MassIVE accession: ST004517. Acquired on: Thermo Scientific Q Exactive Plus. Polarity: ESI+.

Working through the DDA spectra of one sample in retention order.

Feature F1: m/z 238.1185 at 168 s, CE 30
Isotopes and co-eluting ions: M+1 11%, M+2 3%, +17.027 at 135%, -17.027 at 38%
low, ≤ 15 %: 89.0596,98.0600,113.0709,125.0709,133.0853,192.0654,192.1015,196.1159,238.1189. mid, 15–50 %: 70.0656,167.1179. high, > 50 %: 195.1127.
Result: The ion is C11H16N3O3+.
Assigned peaks: 70.0656 = C4H8N+; 98.0600 = C5H8NO+; 125.0709 = C6H9N2O+; 167.1179 = C9H15N2O+ loss of C2HNO2; 192.0654 = C10H10NO3+ loss of CH6N2; 195.1127 = C10H15N2O2+ loss of HNCO; 238.1189 = C11H16N3O3+ (precursor)

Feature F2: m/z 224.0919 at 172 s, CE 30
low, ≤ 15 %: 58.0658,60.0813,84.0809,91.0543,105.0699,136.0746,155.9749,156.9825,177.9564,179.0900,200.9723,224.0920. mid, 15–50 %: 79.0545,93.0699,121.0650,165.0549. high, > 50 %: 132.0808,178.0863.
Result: C11H14NO4+; most likely C11H13NO4 as [M+H]+. No structure assigned. Likely class: Carboxylic acids and derivatives.
Assigned peaks: 58.0658 = C3H8N+; 60.0813 = C3H10N+; 79.0545 = C6H7+; 91.0543 = C7H7+; 93.0699 = C7H9+; 105.0699 = C8H9+; 121.0650 = C8H9O+; 132.0808 = C9H10N+ loss of C2H4O4; 165.0549 = C9H9O3+ loss of C2H5NO; 178.0863 = C10H12NO2+ loss of CH2O2; 224.0920 = C11H14NO4+ (precursor)

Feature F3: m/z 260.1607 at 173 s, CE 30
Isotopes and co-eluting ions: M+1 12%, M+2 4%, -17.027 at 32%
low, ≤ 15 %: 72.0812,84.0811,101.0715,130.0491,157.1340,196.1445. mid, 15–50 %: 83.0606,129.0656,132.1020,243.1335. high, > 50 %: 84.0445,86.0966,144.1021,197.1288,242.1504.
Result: C11H22N3O4+; most likely C11H21N3O4 as [M+H]+. No structure assigned. Likely class: Carboxylic acids and derivatives.
Possible structures for C11H21N3O4 [M+H]+ (probability): Gln-Ile, CCC(C)C(NC(=O)C(N)CCC(N)=O)C(=O)O, p=10%; Gln-Leu, CC(C)CC(NC(=O)C(N)CCC(N)=O)C(=O)O, p=6%; none of these, p=84%
Assigned peaks: 72.0812 = C4H10N+; 83.0606 = C4H7N2+; 84.0445 = C4H6NO+; 84.0811 = C5H10N+; 86.0966 = C5H12N+; 101.0715 = C4H9N2O+; 129.0656 = C5H9N2O2+; 130.0491 = C5H8NO3+; 132.1020 = C6H14NO2+; 144.1021 = C7H14NO2+; 157.1340 = C8H17N2O+; 196.1445 = C10H18N3O+ loss of CH2O2 + H2O; 197.1288 = C10H17N2O2+ loss of CH5NO2; 242.1504 = C11H20N3O3+ loss of H2O; 243.1335 = C11H19N2O4+ loss of NH3

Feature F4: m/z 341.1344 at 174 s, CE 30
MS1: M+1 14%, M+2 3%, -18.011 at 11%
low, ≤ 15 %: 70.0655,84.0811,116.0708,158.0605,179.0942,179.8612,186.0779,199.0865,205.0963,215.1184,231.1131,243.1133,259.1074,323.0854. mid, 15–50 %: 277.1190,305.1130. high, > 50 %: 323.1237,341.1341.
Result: Ion formula probably C15H21N2O7+.
Assigned peaks: 84.0811 = C5H10N+; 116.0708 = C5H10NO2+; 158.0605 = C10H8NO+; 199.0865 = C12H11N2O+; 215.1184 = C13H15N2O+; 231.1131 = C13H15N2O2+; 243.1133 = C14H15N2O2+ loss of CH6O5; 259.1074 = C14H15N2O3+ loss of CH6O4; 277.1190 = C14H17N2O4+ loss of CH2O2 + H2O; 305.1130 = C15H17N2O5+ loss of 2 H2O; 323.1237 = C15H19N2O6+ loss of H2O; 341.1341 = C15H21N2O7+ (precursor)

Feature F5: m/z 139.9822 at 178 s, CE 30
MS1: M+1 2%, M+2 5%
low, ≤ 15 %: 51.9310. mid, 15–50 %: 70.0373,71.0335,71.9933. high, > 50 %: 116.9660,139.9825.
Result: Unassigned.

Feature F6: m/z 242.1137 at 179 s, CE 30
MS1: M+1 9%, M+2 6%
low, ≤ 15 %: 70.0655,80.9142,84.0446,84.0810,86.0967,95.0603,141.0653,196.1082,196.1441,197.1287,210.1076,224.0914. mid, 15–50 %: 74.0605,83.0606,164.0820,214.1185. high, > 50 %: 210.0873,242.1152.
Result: Unassigned.

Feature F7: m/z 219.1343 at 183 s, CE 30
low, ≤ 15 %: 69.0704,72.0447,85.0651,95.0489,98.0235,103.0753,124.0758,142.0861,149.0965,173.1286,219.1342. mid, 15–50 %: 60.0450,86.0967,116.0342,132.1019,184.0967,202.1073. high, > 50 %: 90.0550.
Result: C9H19N2O4+; most likely C9H18N2O4 as [M+H]+. No structure assigned. Likely class: Carboxylic acids and derivatives.
Possible structures for C9H18N2O4 [M+H]+ (probability): Pantothenamide, CC(C)(CO)C(O)C(=O)NCCC(N)=O, p=47%; CC(C)(CN)C(O)C(=O)NCCC(=O)O, p=4%; none of these, p=49%
Assigned peaks: 60.0450 = C2H6NO+; 69.0704 = C5H9+; 72.0447 = C3H6NO+; 85.0651 = C5H9O+; 86.0967 = C5H12N+; 90.0550 = C3H8NO2+; 95.0489 = C6H7O+; 98.0235 = C4H4NO2+; 103.0753 = C5H11O2+; 116.0342 = C4H6NO3+; 124.0758 = C7H10NO+ loss of C2H9NO3; 132.1019 = C6H14NO2+ loss of C3H5NO2; 142.0861 = C7H12NO2+ loss of C2H7NO2; 173.1286 = C8H17N2O2+ loss of CH2O2; 184.0967 = C9H14NO3+ loss of H2O + NH3; 202.1073 = C9H16NO4+ loss of NH3; 219.1342 = C9H19N2O4+ (precursor)

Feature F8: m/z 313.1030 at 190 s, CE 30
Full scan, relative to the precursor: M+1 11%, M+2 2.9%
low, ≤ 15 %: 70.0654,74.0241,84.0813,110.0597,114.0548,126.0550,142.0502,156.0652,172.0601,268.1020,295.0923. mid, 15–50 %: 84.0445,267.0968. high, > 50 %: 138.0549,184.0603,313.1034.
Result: The ion is C13H17N2O7+. Likely class: Carboxylic acids and derivatives.
Assigned peaks: 70.0654 = C4H8N+; 74.0241 = C2H4NO2+; 84.0445 = C4H6NO+; 84.0813 = C5H10N+; 110.0597 = C6H8NO+; 114.0548 = C5H8NO2+; 126.0550 = C6H8NO2+; 138.0549 = C7H8NO2+; 142.0502 = C6H8NO3+; 156.0652 = C7H10NO3+; 172.0601 = C7H10NO4+; 184.0603 = C8H10NO4+; 267.0968 = C12H15N2O5+ loss of CH2O2; 295.0923 = C13H15N2O6+ loss of H2O; 313.1034 = C13H17N2O7+ (precursor)

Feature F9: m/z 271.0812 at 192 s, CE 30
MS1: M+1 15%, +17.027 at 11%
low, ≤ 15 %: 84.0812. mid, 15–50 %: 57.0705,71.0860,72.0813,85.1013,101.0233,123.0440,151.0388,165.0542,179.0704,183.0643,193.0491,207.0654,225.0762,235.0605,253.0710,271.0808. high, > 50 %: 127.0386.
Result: Ion C12H15O7+; neutral C12H14O7, RDBE 6; structure open.
Assigned peaks: 57.0705 = C4H9+; 71.0860 = C5H11+; 101.0233 = C4H5O3+; 123.0440 = C7H7O2+; 127.0386 = C6H7O3+; 151.0388 = C8H7O3+; 165.0542 = C9H9O3+; 179.0704 = C10H11O3+ loss of C2H4O4; 183.0643 = C9H11O4+ loss of C3H4O3; 193.0491 = C10H9O4+ loss of C2H6O3; 207.0654 = C11H11O4+ loss of CH2O2 + H2O; 225.0762 = C11H13O5+ loss of CH2O2; 235.0605 = C12H11O5+ loss of 2 H2O; 253.0710 = C12H13O6+ loss of H2O; 271.0808 = C12H15O7+ (precursor)

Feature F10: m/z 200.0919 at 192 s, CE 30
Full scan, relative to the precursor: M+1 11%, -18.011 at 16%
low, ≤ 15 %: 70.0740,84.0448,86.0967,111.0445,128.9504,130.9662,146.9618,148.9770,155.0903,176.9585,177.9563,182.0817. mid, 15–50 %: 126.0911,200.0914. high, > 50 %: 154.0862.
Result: The ion is C9H14NO4+. Likely class: Carboxylic acids and derivatives.
Assigned peaks: 84.0448 = C4H6NO+; 126.0911 = C7H12NO+ loss of C2H2O3; 154.0862 = C8H12NO2+ loss of CH2O2; 182.0817 = C9H12NO3+ loss of H2O; 200.0914 = C9H14NO4+ (precursor)

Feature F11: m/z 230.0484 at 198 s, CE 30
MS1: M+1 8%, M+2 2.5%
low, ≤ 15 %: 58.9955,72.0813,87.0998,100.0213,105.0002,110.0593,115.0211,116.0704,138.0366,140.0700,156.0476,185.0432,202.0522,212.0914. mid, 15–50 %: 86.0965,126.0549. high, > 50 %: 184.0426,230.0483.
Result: The ion is C9H12NO4S+. Likely class: Carboxylic acids and derivatives.
Assigned peaks: 58.9955 = C2H3S+; 100.0213 = C4H6NS+; 105.0002 = C3H5O2S+; 110.0593 = C6H8NO+; 115.0211 = C5H7OS+; 116.0704 = C5H10NO2+; 126.0549 = C6H8NO2+; 138.0366 = C7H8NS+ loss of C2H4O4; 140.0700 = C7H10NO2+ loss of C2H2O2S; 156.0476 = C7H10NOS+ loss of C2H2O3; 184.0426 = C8H10NO2S+ loss of CH2O2; 202.0522 = C8H12NO3S+ loss of CO; 230.0483 = C9H12NO4S+ (precursor)

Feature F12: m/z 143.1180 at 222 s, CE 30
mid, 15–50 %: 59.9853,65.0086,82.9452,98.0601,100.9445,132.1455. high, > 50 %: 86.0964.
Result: The ion is C7H15N2O+.
Assigned peaks: 86.0964 = C5H12N+ loss of C2H3NO; 98.0601 = C5H8NO+ loss of C2H7N

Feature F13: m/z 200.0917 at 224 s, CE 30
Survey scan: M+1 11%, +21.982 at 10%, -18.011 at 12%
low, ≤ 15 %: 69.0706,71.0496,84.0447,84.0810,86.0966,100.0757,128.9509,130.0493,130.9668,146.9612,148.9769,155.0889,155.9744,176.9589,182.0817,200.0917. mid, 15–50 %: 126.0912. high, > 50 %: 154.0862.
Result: The ion is C9H14NO4+. Likely class: Carboxylic acids and derivatives.
Assigned peaks: 84.0447 = C4H6NO+; 126.0912 = C7H12NO+ loss of C2H2O3; 154.0862 = C8H12NO2+ loss of CH2O2; 200.0917 = C9H14NO4+ (precursor)

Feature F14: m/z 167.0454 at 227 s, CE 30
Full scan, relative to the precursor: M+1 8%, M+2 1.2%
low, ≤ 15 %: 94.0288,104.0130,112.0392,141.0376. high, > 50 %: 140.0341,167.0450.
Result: C7H7N2O3+; most likely C7H6N2O3 as [M+H]+. No structure assigned. Likely class: Pyridines and derivatives.
Possible structures for C7H6N2O3 [M+H]+ (probability): 2-carbamoylpyridine-4-carboxylic acid, NC(=O)c1cc(C(=O)O)ccn1, p=9%; 6-carbamoylpyridine-2-carboxylic acid, NC(=O)c1cccc(C(=O)O)n1, p=6%; none of these, p=85%
Assigned peaks: 140.0341 = C6H6NO3+ loss of HCN; 167.0450 = C7H7N2O3+ (precursor)

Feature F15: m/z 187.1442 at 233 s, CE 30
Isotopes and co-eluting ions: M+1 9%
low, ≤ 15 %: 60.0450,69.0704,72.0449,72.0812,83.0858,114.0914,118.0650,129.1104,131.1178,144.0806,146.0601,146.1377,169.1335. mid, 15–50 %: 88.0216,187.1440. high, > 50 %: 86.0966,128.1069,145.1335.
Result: Level 2: N-(5-acetamidopentyl)acetamide | C9H18N2O2 | [M+H]+ | CC(=O)NCCCCCNC(C)=O. Compound class: Carboxylic acids and derivatives.
Assigned peaks: 60.0450 = C2H6NO+; 69.0704 = C5H9+; 72.0449 = C3H6NO+; 72.0812 = C4H10N+; 86.0966 = C5H12N+; 114.0914 = C6H12NO+ loss of C3H7NO; 128.1069 = C7H14NO+ loss of C2H5NO; 131.1178 = C6H15N2O+ loss of C3H4O; 145.1335 = C7H17N2O+ loss of C2H2O; 169.1335 = C9H17N2O+ loss of H2O; 187.1440 = C9H19N2O2+ (precursor)

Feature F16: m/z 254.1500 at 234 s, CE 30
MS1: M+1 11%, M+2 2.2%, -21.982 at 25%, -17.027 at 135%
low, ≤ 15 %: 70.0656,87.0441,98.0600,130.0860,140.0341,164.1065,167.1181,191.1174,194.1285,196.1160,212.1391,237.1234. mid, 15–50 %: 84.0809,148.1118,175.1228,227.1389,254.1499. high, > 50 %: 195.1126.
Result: Ion formula probably C12H20N3O3+.
Assigned peaks: 70.0656 = C4H8N+; 84.0809 = C5H10N+; 87.0441 = C4H7O2+; 98.0600 = C5H8NO+; 130.0860 = C6H12NO2+; 140.0341 = C6H6NO3+; 148.1118 = C10H14N+; 164.1065 = C10H14NO+ loss of C2H6N2O2; 167.1181 = C9H15N2O+ loss of C3H5NO2; 175.1228 = C11H15N2+ loss of CH5NO3; 191.1174 = C11H15N2O+ loss of CH5NO2; 194.1285 = C10H16N3O+ loss of C2H4O2; 195.1126 = C10H15N2O2+ loss of C2H5NO; 212.1391 = C10H18N3O2+ loss of C2H2O; 227.1389 = C11H19N2O3+ loss of HCN; 237.1234 = C12H17N2O3+ loss of NH3; 254.1499 = C12H20N3O3+ (precursor)

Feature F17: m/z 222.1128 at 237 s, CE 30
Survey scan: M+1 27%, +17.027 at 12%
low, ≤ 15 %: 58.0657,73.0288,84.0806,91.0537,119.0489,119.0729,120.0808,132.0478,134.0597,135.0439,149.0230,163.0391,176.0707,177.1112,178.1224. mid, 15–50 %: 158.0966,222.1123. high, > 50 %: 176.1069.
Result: C12H16NO3+; most likely C12H15NO3 as [M+H]+. No structure assigned.
Assigned peaks: 58.0657 = C3H8N+; 73.0288 = C3H5O2+; 84.0806 = C5H10N+; 119.0489 = C8H7O+; 120.0808 = C8H10N+; 135.0439 = C8H7O2+ loss of C4H9NO; 149.0230 = C8H5O3+ loss of C4H11N; 158.0966 = C11H12N+ loss of CH2O2 + H2O; 163.0391 = C9H7O3+ loss of C3H9N; 176.0707 = C10H10NO2+ loss of C2H6O; 176.1069 = C11H14NO+ loss of CH2O2; 178.1224 = C11H16NO+ loss of CO2; 222.1123 = C12H16NO3+ (precursor)

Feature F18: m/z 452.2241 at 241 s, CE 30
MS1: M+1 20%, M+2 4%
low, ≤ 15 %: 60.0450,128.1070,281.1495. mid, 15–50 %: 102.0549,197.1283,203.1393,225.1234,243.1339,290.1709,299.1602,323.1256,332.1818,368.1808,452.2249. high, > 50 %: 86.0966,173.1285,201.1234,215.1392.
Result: C18H34N3O10+; most likely C18H33N3O10 as [M+H]+. No structure assigned.
Assigned peaks: 60.0450 = C2H6NO+; 86.0966 = C5H12N+; 102.0549 = C4H8NO2+; 128.1070 = C7H14NO+; 173.1285 = C8H17N2O2+; 197.1283 = C10H17N2O2+; 201.1234 = C9H17N2O3+; 203.1393 = C9H19N2O3+; 215.1392 = C10H19N2O3+; 225.1234 = C11H17N2O3+; 243.1339 = C11H19N2O4+; 290.1709 = C12H24N3O5+; 299.1602 = C14H23N2O5+; 332.1818 = C14H26N3O6+; 368.1808 = C17H26N3O6+ loss of CH8O4; 452.2249 = C18H34N3O10+ (precursor)

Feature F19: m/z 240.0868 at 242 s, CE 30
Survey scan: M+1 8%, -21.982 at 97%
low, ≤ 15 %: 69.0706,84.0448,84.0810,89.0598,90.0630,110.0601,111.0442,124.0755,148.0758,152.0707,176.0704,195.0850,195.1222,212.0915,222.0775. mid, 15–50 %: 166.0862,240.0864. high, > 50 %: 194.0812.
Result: C11H14NO5+; most likely C11H13NO5 as [M+H]+. No structure assigned. Likely class: Carboxylic acids and derivatives.
Assigned peaks: 84.0448 = C4H6NO+; 84.0810 = C5H10N+; 89.0598 = C4H9O2+; 111.0442 = C6H7O2+; 148.0758 = C9H10NO+ loss of C2H4O4; 152.0707 = C8H10NO2+ loss of C3H4O3; 166.0862 = C9H12NO2+ loss of C2H2O3; 194.0812 = C10H12NO3+ loss of CH2O2; 212.0915 = C10H14NO4+ loss of CO; 240.0864 = C11H14NO5+ (precursor)

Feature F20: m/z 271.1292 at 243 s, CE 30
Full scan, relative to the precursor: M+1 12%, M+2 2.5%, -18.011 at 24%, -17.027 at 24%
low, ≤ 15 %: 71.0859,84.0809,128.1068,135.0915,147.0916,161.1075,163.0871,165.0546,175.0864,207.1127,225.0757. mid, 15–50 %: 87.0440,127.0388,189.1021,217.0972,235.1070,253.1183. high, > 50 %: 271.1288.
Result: Ion formula probably C12H19N2O5+.
Assigned peaks: 71.0859 = C5H11+; 84.0809 = C5H10N+; 87.0440 = C4H7O2+; 127.0388 = C6H7O3+; 128.1068 = C7H14NO+; 135.0915 = C8H11N2+; 147.0916 = C9H11N2+; 161.1075 = C10H13N2+; 163.0871 = C9H11N2O+; 165.0546 = C9H9O3+; 175.0864 = C10H11N2O+ loss of C2H8O4; 189.1021 = C11H13N2O+ loss of CH6O4; 207.1127 = C11H15N2O2+ loss of CH2O2 + H2O; 217.0972 = C12H13N2O2+ loss of 3 H2O; 225.0757 = C11H13O5+ loss of CH6N2; 235.1070 = C12H15N2O3+ loss of 2 H2O; 253.1183 = C12H17N2O4+ loss of H2O; 271.1288 = C12H19N2O5+ (precursor)

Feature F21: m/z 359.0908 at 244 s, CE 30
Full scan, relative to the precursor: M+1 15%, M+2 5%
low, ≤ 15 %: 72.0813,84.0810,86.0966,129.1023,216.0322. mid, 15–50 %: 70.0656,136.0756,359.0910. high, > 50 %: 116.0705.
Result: C14H19N2O7S+; most likely C14H18N2O7S as [M+H]+. No structure assigned. Likely class: Carboxylic acids and derivatives.
Possible structures for C14H18N2O7S [M+H]+ (probability): NC(Cc1ccc(OS(=O)(=O)O)cc1)C(=O)N1CCCC1C(=O)O (in silico), p=21%; none of these, p=79%
Assigned peaks: 70.0656 = C4H8N+; 84.0810 = C5H10N+; 116.0705 = C5H10NO2+; 136.0756 = C8H10NO+; 216.0322 = C8H10NO4S+; 359.0910 = C14H19N2O7S+ (precursor)

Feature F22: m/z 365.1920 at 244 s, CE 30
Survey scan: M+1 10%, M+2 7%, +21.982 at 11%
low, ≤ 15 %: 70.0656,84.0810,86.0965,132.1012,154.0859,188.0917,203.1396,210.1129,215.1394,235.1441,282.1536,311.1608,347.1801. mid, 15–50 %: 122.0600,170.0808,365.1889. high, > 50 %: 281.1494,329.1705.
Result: C15H29N2O8+; most likely C15H28N2O8 as [M+H]+. No structure assigned. Likely class: Carboxylic acids and derivatives.
Assigned peaks: 70.0656 = C4H8N+; 84.0810 = C5H10N+; 86.0965 = C5H12N+; 122.0600 = C7H8NO+; 132.1012 = C6H14NO2+; 154.0859 = C8H12NO2+; 170.0808 = C8H12NO3+; 188.0917 = C8H14NO4+; 203.1396 = C9H19N2O3+; 215.1394 = C10H19N2O3+; 235.1441 = C13H19N2O2+; 281.1494 = C14H21N2O4+ loss of CH8O4; 311.1608 = C15H23N2O5+ loss of 3 H2O; 329.1705 = C15H25N2O6+ loss of 2 H2O; 347.1801 = C15H27N2O7+ loss of H2O; 365.1889 = C15H29N2O8+ (precursor)

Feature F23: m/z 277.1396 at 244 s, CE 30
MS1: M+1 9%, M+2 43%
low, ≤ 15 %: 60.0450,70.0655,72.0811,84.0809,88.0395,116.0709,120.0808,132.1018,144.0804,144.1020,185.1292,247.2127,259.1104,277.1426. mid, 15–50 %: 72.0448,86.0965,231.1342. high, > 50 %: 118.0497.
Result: C11H21N2O6+; most likely C11H20N2O6 as [M+H]+. No structure assigned. Likely class: Carboxylic acids and derivatives.
Assigned peaks: 70.0655 = C4H8N+; 72.0448 = C3H6NO+; 84.0809 = C5H10N+; 86.0965 = C5H12N+; 88.0395 = C3H6NO2+; 116.0709 = C5H10NO2+; 118.0497 = C4H8NO3+; 120.0808 = C8H10N+; 132.1018 = C6H14NO2+; 231.1342 = C10H19N2O4+ loss of CH2O2; 277.1426 = C11H21N2O6+ (precursor)

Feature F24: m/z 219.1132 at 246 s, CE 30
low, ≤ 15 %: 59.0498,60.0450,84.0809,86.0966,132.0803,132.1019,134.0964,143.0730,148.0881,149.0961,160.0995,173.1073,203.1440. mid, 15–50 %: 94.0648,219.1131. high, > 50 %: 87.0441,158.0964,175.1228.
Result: The ion is C12H15N2O2+.
Assigned peaks: 59.0498 = C3H7O+; 60.0450 = C2H6NO+; 84.0809 = C5H10N+; 87.0441 = C4H7O2+; 94.0648 = C6H8N+; 132.0803 = C9H10N+ loss of C3H5NO2; 134.0964 = C9H12N+ loss of C3H3NO2; 149.0961 = C10H13O+ loss of C2H2N2O; 158.0964 = C11H12N+ loss of CH3NO2; 173.1073 = C11H13N2+ loss of CH2O2; 175.1228 = C11H15N2+ loss of CO2; 219.1131 = C12H15N2O2+ (precursor)

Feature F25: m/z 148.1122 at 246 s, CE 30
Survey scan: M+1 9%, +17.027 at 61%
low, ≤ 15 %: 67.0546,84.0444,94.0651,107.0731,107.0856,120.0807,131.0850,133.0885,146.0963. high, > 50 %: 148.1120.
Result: The ion is C10H14N+.
Assigned peaks: 67.0546 = C5H7+ loss of C5H7N; 94.0651 = C6H8N+ loss of C4H6; 107.0731 = C7H9N+•; 107.0856 = C8H11+ loss of C2H3N; 120.0807 = C8H10N+ loss of C2H4; 131.0850 = C10H11+ loss of NH3; 148.1120 = C10H14N+ (precursor)

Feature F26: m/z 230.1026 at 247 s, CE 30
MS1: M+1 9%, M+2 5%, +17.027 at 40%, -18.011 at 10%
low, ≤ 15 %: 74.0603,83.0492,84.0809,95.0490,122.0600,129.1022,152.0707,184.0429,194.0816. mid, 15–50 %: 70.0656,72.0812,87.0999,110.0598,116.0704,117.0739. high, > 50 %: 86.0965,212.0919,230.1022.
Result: Ion formula probably C10H16NO5+. This ion alone may not settle the call.
Assigned peaks: 70.0656 = C4H8N+; 72.0812 = C4H10N+; 74.0603 = C3H8NO+; 83.0492 = C5H7O+; 84.0809 = C5H10N+; 86.0965 = C5H12N+; 95.0490 = C6H7O+; 110.0598 = C6H8NO+; 116.0704 = C5H10NO2+; 122.0600 = C7H8NO+; 152.0707 = C8H10NO2+ loss of C2H6O3; 194.0816 = C10H12NO3+ loss of 2 H2O; 212.0919 = C10H14NO4+ loss of H2O; 230.1022 = C10H16NO5+ (precursor)

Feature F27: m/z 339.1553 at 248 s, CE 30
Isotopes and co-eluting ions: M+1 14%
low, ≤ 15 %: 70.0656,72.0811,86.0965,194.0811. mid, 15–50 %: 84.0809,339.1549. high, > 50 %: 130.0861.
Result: C16H23N2O6+; most likely C16H22N2O6 as [M+H]+. No structure assigned. Likely class: Carboxylic acids and derivatives.
Assigned peaks: 84.0809 = C5H10N+; 130.0861 = C6H12NO2+; 339.1549 = C16H23N2O6+ (precursor)

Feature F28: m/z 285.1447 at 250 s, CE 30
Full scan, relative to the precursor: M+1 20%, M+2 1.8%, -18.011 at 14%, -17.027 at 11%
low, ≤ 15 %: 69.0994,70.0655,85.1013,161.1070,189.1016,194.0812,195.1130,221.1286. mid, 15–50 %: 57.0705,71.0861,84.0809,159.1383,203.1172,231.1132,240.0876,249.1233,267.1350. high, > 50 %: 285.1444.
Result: Ion formula probably C13H21N2O5+.
Assigned peaks: 57.0705 = C4H9+; 70.0655 = C4H8N+; 71.0861 = C5H11+; 84.0809 = C5H10N+; 85.1013 = C6H13+; 159.1383 = C9H19O2+; 161.1070 = C10H13N2+; 189.1016 = C11H13N2O+ loss of C2H8O4; 194.0812 = C10H12NO3+ loss of C3H9NO2; 195.1130 = C10H15N2O2+ loss of C3H6O3; 203.1172 = C12H15N2O+ loss of CH6O4; 221.1286 = C12H17N2O2+ loss of CH2O2 + H2O; 231.1132 = C13H15N2O2+ loss of 3 H2O; 240.0876 = C11H14NO5+ loss of C2H7N; 249.1233 = C13H17N2O3+ loss of 2 H2O; 267.1350 = C13H19N2O4+ loss of H2O; 285.1444 = C13H21N2O5+ (precursor)

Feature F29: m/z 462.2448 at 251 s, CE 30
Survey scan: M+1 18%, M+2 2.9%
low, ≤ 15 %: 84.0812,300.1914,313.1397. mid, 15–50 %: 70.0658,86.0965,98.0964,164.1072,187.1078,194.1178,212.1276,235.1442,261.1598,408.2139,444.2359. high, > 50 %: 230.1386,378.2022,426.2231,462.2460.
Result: C20H36N3O9+; most likely C20H35N3O9 as [M+H]+. No structure assigned. Likely class: Carboxylic acids and derivatives.
Possible structures for C20H35N3O9 [M+H]+ (probability): CCC(C)C(NCC(=O)C(O)C(O)C(O)CO)C(=O)N1CCCC1C(=O)NC(C)C(=O)O (in silico), p=9%; CC(C)CC(NCC(=O)C(O)C(O)C(O)CO)C(=O)N1CCCC1C(=O)NC(C)C(=O)O (in silico), p=9%; none of these, p=82%
Assigned peaks: 70.0658 = C4H8N+; 84.0812 = C5H10N+; 86.0965 = C5H12N+; 98.0964 = C6H12N+; 164.1072 = C10H14NO+; 187.1078 = C8H15N2O3+; 194.1178 = C11H16NO2+; 212.1276 = C11H18NO3+; 230.1386 = C11H20NO4+; 235.1442 = C13H19N2O2+; 300.1914 = C14H26N3O4+; 313.1397 = C14H21N2O6+; 378.2022 = C19H28N3O5+ loss of CH8O4; 408.2139 = C20H30N3O6+ loss of 3 H2O; 426.2231 = C20H32N3O7+ loss of 2 H2O; 444.2359 = C20H34N3O8+ loss of H2O; 462.2460 = C20H36N3O9+ (precursor)
